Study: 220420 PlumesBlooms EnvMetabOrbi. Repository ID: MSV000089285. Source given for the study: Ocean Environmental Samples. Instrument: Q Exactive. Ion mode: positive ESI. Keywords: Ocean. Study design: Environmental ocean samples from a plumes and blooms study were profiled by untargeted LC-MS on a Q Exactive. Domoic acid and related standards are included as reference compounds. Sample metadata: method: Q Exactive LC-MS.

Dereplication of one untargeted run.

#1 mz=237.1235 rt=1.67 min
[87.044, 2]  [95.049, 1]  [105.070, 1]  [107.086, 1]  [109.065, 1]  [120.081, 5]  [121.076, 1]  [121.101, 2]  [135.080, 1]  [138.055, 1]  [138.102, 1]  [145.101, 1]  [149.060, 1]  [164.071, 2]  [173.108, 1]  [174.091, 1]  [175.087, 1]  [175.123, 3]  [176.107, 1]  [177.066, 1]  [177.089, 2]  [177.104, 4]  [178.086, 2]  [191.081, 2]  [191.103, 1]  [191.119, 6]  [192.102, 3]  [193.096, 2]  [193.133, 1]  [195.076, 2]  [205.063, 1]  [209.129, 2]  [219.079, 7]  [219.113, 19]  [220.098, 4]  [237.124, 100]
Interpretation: Ion formula C12H17N2O3+; adduct and structure open.

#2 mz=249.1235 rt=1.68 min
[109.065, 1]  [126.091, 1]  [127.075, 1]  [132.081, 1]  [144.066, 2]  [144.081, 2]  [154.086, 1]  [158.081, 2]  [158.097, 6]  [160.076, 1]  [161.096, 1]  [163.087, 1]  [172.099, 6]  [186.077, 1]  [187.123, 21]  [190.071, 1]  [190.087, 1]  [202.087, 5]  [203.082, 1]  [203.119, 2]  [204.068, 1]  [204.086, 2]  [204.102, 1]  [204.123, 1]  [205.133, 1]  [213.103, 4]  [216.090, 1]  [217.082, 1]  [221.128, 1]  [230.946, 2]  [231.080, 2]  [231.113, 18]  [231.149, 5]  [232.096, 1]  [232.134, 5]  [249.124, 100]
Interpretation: Ion formula C13H17N2O3+; adduct and structure open.

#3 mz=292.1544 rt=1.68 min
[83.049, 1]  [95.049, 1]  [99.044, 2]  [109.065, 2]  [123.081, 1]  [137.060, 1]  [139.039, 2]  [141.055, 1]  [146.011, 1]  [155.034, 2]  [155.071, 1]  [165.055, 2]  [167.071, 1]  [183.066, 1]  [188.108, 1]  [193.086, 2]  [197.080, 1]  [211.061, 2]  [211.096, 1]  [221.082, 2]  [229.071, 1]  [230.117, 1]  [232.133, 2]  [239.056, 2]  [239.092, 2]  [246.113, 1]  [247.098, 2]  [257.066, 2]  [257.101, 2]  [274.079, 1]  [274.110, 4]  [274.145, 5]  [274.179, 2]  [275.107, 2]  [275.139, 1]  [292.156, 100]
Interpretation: Ion formula C16H22NO4+; adduct and structure open.
